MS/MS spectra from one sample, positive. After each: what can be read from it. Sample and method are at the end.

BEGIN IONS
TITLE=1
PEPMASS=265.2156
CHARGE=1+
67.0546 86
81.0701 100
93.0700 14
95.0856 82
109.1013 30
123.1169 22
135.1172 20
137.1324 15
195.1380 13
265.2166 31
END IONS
Composition C17H29O2+; not identified further. Class: Fatty Acyls. (p = 1.00). Retention time: 362 s.
Peak assignments: 67.0546: C5H7+; 81.0701: C6H9+; 93.0700: C7H9+; 95.0856: C7H11+; 109.1013: C8H13+; 123.1169: C9H15+; 135.1172: C10H15+; 137.1324: C10H17+; 195.1380: C12H19O2+; 265.2166: precursor

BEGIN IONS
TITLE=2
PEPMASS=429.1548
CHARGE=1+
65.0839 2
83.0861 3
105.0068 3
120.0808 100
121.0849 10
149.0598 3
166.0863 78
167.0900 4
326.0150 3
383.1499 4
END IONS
Not annotated. Retention time: 471 s.

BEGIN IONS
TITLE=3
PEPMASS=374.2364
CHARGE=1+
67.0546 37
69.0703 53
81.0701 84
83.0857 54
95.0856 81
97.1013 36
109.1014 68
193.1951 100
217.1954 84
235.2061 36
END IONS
Ion C19H36NO4S+, likely [M+H]+ of C19H35NO4S; structure open. (p = 0.82). Retention time: 327 s.
Peak assignments: 67.0546: C5H7+; 69.0703: C5H9+; 81.0701: C6H9+; 83.0857: C6H11+; 95.0856: C7H11+; 97.1013: C7H13+; 109.1014: C8H13+; 193.1951: C14H25+; 217.1954: C16H25+; 235.2061: C16H27O+
Structure candidates for C19H35NO4S [M+H]+, most likely first: CCCCCCC=CCCCCCC(CC(=O)O)SCC(N)C(=O)O (in silico), p=10%; not listed, p=90%

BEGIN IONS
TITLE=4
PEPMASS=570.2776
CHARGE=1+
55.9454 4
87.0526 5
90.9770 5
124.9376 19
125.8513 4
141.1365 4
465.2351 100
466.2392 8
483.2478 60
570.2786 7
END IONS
Unassigned. Retention time: 410 s.

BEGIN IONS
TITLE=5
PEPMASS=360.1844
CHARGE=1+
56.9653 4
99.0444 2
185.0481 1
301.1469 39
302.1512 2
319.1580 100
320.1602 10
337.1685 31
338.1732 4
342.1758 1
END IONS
No confident match or formula. Retention time: 348 s.

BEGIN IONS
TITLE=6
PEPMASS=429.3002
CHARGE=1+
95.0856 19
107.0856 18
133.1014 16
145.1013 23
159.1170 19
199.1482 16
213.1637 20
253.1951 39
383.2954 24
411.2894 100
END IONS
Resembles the [M+H-2H2O]+ spectrum of Varanic acid (CC(CCC(O)C(C)C(=O)O)C1CCC2C3C(O)CC4CC(O)CCC4(C)C3CC(O)C12C, m/z 431.3156); the precursor differs by -H2. (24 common, 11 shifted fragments) Ion formula C27H41O4+. Treat the relationship as a lead only. Retention time: 317 s.
Peak assignments: 107.0856: C8H11+; 133.1014: C10H13+; 145.1013: C11H13+; 159.1170: C12H15+; 199.1482: C15H19+; 213.1637: C16H21+; 253.1951: C19H25+; 411.2894: C27H39O3+

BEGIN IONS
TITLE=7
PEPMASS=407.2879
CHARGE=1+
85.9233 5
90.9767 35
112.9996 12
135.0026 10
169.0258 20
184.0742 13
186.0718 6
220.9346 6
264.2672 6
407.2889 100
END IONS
No annotation. Retention time: 443 s.

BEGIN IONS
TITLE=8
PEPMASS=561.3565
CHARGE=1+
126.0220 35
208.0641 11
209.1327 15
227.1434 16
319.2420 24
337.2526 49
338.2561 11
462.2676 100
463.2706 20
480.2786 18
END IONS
Ion C28H53N2O7S+, likely [M+NH4]+ of C28H49NO7S; structure open. (p = 0.75). Retention time: 245 s.
Peak assignments: 126.0220: C2H8NO3S+; 208.0641: C7H14NO4S+; 227.1434: C16H19O+; 319.2420: C16H35N2O2S+; 337.2526: C16H37N2O3S+; 462.2676: C26H40NO4S+; 480.2786: C26H42NO5S+

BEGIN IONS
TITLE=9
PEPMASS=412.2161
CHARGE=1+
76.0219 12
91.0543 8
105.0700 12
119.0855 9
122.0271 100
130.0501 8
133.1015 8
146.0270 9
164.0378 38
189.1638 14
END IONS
Ion C21H34NO5S+, likely [M+H]+ of C21H33NO5S; structure open. Class: Carboxylic acids and derivatives. (p = 0.93). Retention time: 344 s.
Peak assignments: 76.0219: C2H6NS+; 91.0543: C7H7+; 105.0700: C8H9+; 119.0855: C9H11+; 122.0271: C3H8NO2S+; 130.0501: C5H8NO3+; 133.1015: C10H13+; 146.0270: C5H8NO2S+; 164.0378: C5H10NO3S+; 189.1638: C14H21+
Structure candidates for C21H33NO5S [M+H]+, most likely first: CCCCCCCC=CC=CC=CC(CC(=O)O)SCC(NC(C)=O)C(=O)O (in silico), p=14%; CCCCCC=CC=CC=CC(CCCC(=O)O)SCC(NC(C)=O)C(=O)O (in silico), p=3%; not listed, p=83%

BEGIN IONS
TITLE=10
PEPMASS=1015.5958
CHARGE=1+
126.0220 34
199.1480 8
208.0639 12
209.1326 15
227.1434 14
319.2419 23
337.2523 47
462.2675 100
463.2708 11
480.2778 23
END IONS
Unknown. Retention time: 239 s.

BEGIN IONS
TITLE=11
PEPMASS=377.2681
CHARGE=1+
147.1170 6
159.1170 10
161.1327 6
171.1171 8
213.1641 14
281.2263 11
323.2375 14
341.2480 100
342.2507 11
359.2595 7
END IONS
[M+H-H2O]+ of C23H38O5; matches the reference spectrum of OC1CC2CC(O)CCC2(C)C2CC(O)C3(C)C(C(C)CC(=O)O)CCC3C12. Isomers are not excluded. Retention time: 275 s.
Peak assignments: 147.1170: C11H15+; 159.1170: C12H15+; 161.1327: C12H17+; 171.1171: C13H15+; 213.1641: C16H21+; 281.2263: C21H29+; 323.2375: C23H31O+; 341.2480: C23H33O2+; 359.2595: C23H35O3+

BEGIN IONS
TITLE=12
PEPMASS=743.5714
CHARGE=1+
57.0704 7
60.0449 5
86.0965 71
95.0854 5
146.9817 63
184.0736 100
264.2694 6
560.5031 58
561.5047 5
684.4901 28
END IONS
Composition C39H81N2NaO7P+; not identified further. (p = 0.95). Retention time: 473 s.
Peak assignments: 57.0704: C4H9+; 60.0449: C2H6NO+; 86.0965: C5H12N+; 95.0854: C7H11+; 146.9817: C2H5NaO4P+; 264.2694: C18H34N+

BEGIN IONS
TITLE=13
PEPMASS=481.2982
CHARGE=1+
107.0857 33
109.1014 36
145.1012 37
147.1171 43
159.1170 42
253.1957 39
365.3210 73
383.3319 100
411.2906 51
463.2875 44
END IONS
Ion C27H45O5S+, likely [M+H-2H2O]+ of C27H48O7S; structure open. Class: Steroids and steroid derivatives. (p = 0.92). Retention time: 319 s.
Peak assignments: 107.0857: C8H11+; 109.1014: C8H13+; 145.1012: C11H13+; 147.1171: C11H15+; 159.1170: C12H15+; 253.1957: C19H25+; 383.3319: C27H43O+; 411.2906: C27H39O3+; 463.2875: C27H43O4S+
Structure candidates for C27H48O7S [M+H-2H2O]+, most likely first: CC(CCCC(C)C1CCC2C3C(O)CC4CC(O)CCC4(C)C3CC(O)C12C)COS(=O)(=O)O (in silico), p=10%; not listed, p=90%

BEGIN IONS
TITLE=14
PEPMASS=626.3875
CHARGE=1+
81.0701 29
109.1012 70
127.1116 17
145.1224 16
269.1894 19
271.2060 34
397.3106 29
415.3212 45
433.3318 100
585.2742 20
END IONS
Ion C33H56NO10+, likely [M+NH4]+ of C33H52O10; structure open. Class: Steroids and steroid derivatives. (p = 0.97). Retention time: 304 s.
Peak assignments: 81.0701: C6H9+; 109.1012: C8H13+; 127.1116: C8H15O+; 145.1224: C8H17O2+; 269.1894: C19H25O+; 271.2060: C19H27O+; 397.3106: C27H41O2+; 415.3212: C27H43O3+; 433.3318: C27H45O4+

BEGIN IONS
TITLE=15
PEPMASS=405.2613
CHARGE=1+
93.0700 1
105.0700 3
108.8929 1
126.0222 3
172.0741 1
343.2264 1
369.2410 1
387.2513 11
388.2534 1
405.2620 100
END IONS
Ion C22H38NaO5+, likely [M+Na]+ of C22H38O5; structure open. Class: Fatty Acyls. (p = 0.91). Retention time: 291 s.
Peak assignments: 93.0700: C7H9+; 105.0700: C8H9+; 387.2513: C22H36NaO4+; 405.2620: precursor
Structure candidates for C22H38O5 [M+Na]+, most likely first: CCCCCCC=CC1C(CC=CCCC(O)(O)C(=O)O)CCC1COC, p=7%; 15(R)-15-methyl Prostaglandin F2-alpha methyl ester, CCCCCC(C)(O)C=CC1C(O)CC(O)C1CC=CCCCC(=O)OC, p=4%; CCCC(C)(C)CCC=CC1CCC(=O)C1CCCCCC(O)(O)C(=O)O, p=4%; 16,16-dimethyl Prostaglandin E1, CCCCC(C)(C)C(O)C=CC1C(O)CC(=O)C1CCCCCCC(=O)O, p=3%; not listed, p=82%

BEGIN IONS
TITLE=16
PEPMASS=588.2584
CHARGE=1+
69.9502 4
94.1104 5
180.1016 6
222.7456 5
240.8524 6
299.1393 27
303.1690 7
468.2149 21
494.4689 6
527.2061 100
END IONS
No annotation. Retention time: 411 s.

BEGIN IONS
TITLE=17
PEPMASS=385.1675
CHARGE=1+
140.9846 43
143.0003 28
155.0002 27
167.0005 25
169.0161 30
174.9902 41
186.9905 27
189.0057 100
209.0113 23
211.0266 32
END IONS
No annotation. Retention time: 465 s.

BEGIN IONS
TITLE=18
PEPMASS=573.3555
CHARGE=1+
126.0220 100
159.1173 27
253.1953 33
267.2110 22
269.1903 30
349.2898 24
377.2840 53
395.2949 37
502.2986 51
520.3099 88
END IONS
Ion C29H53N2O7S+, likely [M+NH4]+ of C29H49NO7S; structure open. Class: Steroids and steroid derivatives. (p = 0.94). Retention time: 263 s.
Peak assignments: 126.0220: C2H8NO3S+; 159.1173: C12H15+; 253.1953: C19H25+; 267.2110: C20H27+; 269.1903: C19H25O+; 502.2986: C29H44NO4S+; 520.3099: C29H46NO5S+

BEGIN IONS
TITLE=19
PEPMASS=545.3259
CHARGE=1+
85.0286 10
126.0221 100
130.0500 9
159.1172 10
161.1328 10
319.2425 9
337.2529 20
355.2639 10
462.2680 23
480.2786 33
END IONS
Ion formula probably C27H49N2O7S+. (p = 0.55). Retention time: 218 s.
Peak assignments: 85.0286: C4H5O2+; 126.0221: C2H8NO3S+; 130.0500: C5H8NO3+; 159.1172: C12H15+; 161.1328: C12H17+; 355.2639: C24H35O2+; 462.2680: C26H40NO4S+; 480.2786: C26H42NO5S+

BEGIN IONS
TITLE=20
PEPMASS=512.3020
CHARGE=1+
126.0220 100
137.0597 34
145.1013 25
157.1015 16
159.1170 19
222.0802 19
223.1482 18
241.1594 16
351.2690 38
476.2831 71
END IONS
Level 3: related to the [M+H-H2O]+ ion of (((3a,7a,14a)-3,7,14-trihydroxy-24-oxocholan-24-yl)amino)ethanesulfonic acid, CC(CCC(=O)NCCS(=O)(=O)O)C1CCC2(O)C3C(O)CC4CC(O)CCC4(C)C3CCC12C, with +CH2 (+14.0157 Da). 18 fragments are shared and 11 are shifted. Ion formula C27H46NO6S+. Treat the relationship as a lead only. Retention time: 265 s.
Peak assignments: 126.0220: C2H8NO3S+; 145.1013: C11H13+; 157.1015: C12H13+; 159.1170: C12H15+; 222.0802: C8H16NO4S+; 223.1482: C17H19+; 241.1594: C17H21O+; 351.2690: C25H35O+; 476.2831: C27H42NO4S+

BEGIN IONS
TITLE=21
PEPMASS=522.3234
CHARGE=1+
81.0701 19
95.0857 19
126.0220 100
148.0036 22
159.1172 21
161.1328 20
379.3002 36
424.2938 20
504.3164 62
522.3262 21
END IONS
Level 3: related to the [M+H-2H2O]+ ion of taurohyocholic acid, CC(CCC(=O)NCCS(=O)(=O)O)C1CCC2C3C(O)C(O)C4CC(O)CCC4(C)C3CCC12C, with +C3H6 (+42.0470 Da). (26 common, 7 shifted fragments) Ion formula C29H48NO5S+. The link is tentative. Retention time: 268 s.
Peak assignments: 81.0701: C6H9+; 95.0857: C7H11+; 126.0220: C2H8NO3S+; 159.1172: C12H15+; 161.1328: C12H17+; 379.3002: C27H39O+; 504.3164: C29H46NO4S+; 522.3262: precursor

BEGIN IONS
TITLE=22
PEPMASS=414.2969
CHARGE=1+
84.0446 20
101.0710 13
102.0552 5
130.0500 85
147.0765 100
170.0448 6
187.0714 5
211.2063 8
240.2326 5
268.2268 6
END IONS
Ion C21H40N3O5+, likely [M+H]+ of C21H39N3O5; structure open. Class: Carboxylic acids and derivatives. (p = 0.95). Retention time: 350 s.
Peak assignments: 84.0446: C4H6NO+; 101.0710: C4H9N2O+; 102.0552: C4H8NO2+; 130.0500: C5H8NO3+; 147.0765: C5H11N2O3+; 170.0448: C7H8NO4+; 187.0714: C7H11N2O4+; 211.2063: C14H27O+; 240.2326: C15H30NO+; 268.2268: C16H30NO2+
Structure candidates for C21H39N3O5 [M+H]+, most likely first: CCCCCCCCCCCCCC(=O)NC(CCC(N)=O)C(=O)NCC(=O)O (in silico), p=9%; CCCCCCCCCCCCCC(=O)NCC(=O)NC(CCC(N)=O)C(=O)O (in silico), p=8%; not listed, p=83%

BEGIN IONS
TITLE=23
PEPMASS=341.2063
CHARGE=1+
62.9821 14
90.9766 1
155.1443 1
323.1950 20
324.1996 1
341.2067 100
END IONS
Unassigned. Retention time: 381 s.

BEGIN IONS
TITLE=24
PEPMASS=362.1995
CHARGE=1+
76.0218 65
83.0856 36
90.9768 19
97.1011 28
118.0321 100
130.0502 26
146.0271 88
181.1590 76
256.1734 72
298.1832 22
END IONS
Ion C17H32NO5S+, likely [M+H]+ of C17H31NO5S; structure open. Class: Carboxylic acids and derivatives. (p = 0.99). Retention time: 324 s.
Peak assignments: 76.0218: C2H6NS+; 83.0856: C6H11+; 97.1011: C7H13+; 118.0321: C4H8NOS+; 130.0502: C5H8NO3+; 146.0271: C5H8NO2S+; 181.1590: C12H21O+; 256.1734: C14H26NOS+; 298.1832: C16H28NO2S+
Structure candidates for C17H31NO5S [M+H]+, most likely first: CCCCCCCCCC(CC(=O)O)SCC(NC(C)=O)C(=O)O (in silico), p=11%; CCCCCCCCCC(O)CC(=O)SCC(NC(C)=O)C(=O)O (in silico), p=7%; not listed, p=82%

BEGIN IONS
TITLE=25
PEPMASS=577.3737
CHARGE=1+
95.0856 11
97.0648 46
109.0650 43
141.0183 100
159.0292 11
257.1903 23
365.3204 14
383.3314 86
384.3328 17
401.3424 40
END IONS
Ion C33H53O8+, likely [M+H]+ of C33H52O8; structure open. Class: Steroids and steroid derivatives. (p = 0.92). Retention time: 367 s.
Peak assignments: 95.0856: C7H11+; 97.0648: C6H9O+; 109.0650: C7H9O+; 141.0183: C6H5O4+; 159.0292: C6H7O5+; 257.1903: C18H25O+; 365.3204: C27H41+; 383.3314: C27H43O+; 401.3424: C27H45O2+

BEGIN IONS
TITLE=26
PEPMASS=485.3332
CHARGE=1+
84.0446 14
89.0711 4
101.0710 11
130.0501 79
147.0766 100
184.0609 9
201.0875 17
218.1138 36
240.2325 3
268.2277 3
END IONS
Composition C24H45N4O6+; not identified further. Class: Carboxylic acids and derivatives. (p = 0.97). Retention time: 346 s.
Peak assignments: 84.0446: C4H6NO+; 89.0711: C3H9N2O+; 101.0710: C4H9N2O+; 130.0501: C5H8NO3+; 147.0766: C5H11N2O3+; 184.0609: C8H10NO4+; 201.0875: C8H13N2O4+; 218.1138: C8H16N3O4+

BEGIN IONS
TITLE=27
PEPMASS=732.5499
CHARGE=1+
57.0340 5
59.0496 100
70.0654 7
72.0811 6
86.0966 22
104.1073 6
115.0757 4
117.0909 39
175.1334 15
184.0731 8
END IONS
Composition C36H78NO13+; not identified further. Class: Organooxygen compounds. (p = 0.99). Retention time: 356 s.
Peak assignments: 57.0340: C3H5O+; 59.0496: C3H7O+; 115.0757: C6H11O2+; 117.0909: C6H13O2+; 175.1334: C9H19O3+

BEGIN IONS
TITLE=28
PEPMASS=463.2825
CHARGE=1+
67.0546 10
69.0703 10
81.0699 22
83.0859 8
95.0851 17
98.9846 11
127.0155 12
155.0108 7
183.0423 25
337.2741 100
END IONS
Ion C23H44O7P+, likely [M+H]+ of C23H43O7P; structure open. Class: Glycerophospholipids. (p = 0.96). Retention time: 413 s.
Peak assignments: 67.0546: C5H7+; 69.0703: C5H9+; 81.0699: C6H9+; 83.0859: C6H11+; 95.0851: C7H11+; 98.9846: H4O4P+; 127.0155: C2H8O4P+; 155.0108: C3H8O5P+; 183.0423: C5H12O5P+; 337.2741: C21H37O3+
Structure candidates for C23H43O7P [M+H]+, most likely first: CCCCCC=CCC=CCCCCCCCC(=O)OCC(O)COP(=O)(O)OCC, p=50%; CCCCCC=CCC=CCCCCCCCC(=O)OC(CO)COP(=O)(O)OCC (in silico), p=3%; not listed, p=47%

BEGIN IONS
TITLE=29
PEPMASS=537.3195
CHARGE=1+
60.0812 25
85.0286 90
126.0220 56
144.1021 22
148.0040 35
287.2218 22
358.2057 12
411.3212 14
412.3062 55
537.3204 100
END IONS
Ion C25H49N2O8S+, likely [M+H]+ of C25H48N2O8S; structure open. Class: Fatty Acyls. (p = 0.96). Retention time: 260 s.
Peak assignments: 60.0812: C3H10N+; 85.0286: C4H5O2+; 126.0220: C2H8NO3S+; 144.1021: C7H14NO2+; 287.2218: C16H31O4+; 358.2057: C18H32NO4S+; 411.3212: C23H43N2O4+; 412.3062: C23H42NO5+; 537.3204: precursor
Structure candidates for C25H48N2O8S [M+H]+, most likely first: C[N+](C)(C)CC(CC(=O)[O-])OC(=O)CCCCCCCCCCCCCCC(=O)NCCS(=O)(=O)O (in silico), p=21%; not listed, p=79%

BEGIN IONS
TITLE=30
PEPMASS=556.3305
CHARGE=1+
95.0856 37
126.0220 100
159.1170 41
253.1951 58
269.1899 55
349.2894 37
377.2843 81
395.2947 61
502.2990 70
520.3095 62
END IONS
Ion C29H50NO7S+, likely [M+H]+ of C29H49NO7S; structure open. Class: Steroids and steroid derivatives. (p = 0.85). Retention time: 263 s.
Peak assignments: 95.0856: C7H11+; 126.0220: C2H8NO3S+; 159.1170: C12H15+; 253.1951: C19H25+; 269.1899: C19H25O+; 349.2894: C26H37+; 377.2843: C27H37O+; 395.2947: C27H39O2+; 502.2990: C29H44NO4S+; 520.3095: C29H46NO5S+

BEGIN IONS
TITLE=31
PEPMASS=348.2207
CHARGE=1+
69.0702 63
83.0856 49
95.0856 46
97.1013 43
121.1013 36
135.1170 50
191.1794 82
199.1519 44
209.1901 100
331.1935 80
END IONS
Composition C17H34NO4S+; not identified further. (p = 0.99). Retention time: 315 s.
Peak assignments: 69.0702: C5H9+; 83.0856: C6H11+; 95.0856: C7H11+; 97.1013: C7H13+; 121.1013: C9H13+; 135.1170: C10H15+; 191.1794: C14H23+; 199.1519: C12H23S+; 209.1901: C14H25O+; 331.1935: C17H31O4S+

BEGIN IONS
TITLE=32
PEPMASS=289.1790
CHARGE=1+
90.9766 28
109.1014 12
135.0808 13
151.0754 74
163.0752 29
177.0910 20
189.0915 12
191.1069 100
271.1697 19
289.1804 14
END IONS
Composition C18H25O3+; not identified further. (p = 0.99). Retention time: 257 s.
Peak assignments: 109.1014: C8H13+; 135.0808: C9H11O+; 151.0754: C9H11O2+; 163.0752: C10H11O2+; 177.0910: C11H13O2+; 189.0915: C12H13O2+; 191.1069: C12H15O2+; 271.1697: C18H23O2+; 289.1804: precursor

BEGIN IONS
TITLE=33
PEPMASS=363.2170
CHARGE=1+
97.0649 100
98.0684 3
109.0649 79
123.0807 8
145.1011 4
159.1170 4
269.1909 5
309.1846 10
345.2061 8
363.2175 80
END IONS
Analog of Algestone (CC(=O)C1(O)C(O)CC2C3CC=C4CC(=O)CCC4(C)C3CCC21C); mass difference +15.9949, +O. 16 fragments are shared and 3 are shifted. So [M+H]+ of C21H30O5. Reads as an extra oxygen (hydroxylated or oxidized form). The formula is firmer than the structure. Retention time: 235 s.
Peak assignments: 97.0649: C6H9O+; 109.0649: C7H9O+; 123.0807: C8H11O+; 145.1011: C11H13+; 159.1170: C12H15+; 269.1909: C19H25O+; 309.1846: C21H25O2+; 345.2061: C21H29O4+; 363.2175: precursor

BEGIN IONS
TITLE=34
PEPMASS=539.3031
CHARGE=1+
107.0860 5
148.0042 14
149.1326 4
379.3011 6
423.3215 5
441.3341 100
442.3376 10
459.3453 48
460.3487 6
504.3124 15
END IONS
Ion C27H48NaO7S+, likely [M+Na]+ of C27H48O7S; structure open. Class: Steroids and steroid derivatives. (p = 0.94). Retention time: 322 s.
Peak assignments: 107.0860: C8H11+; 149.1326: C11H17+; 379.3011: C22H44NaOS+; 441.3341: C27H46NaO3+; 459.3453: C27H48NaO4+
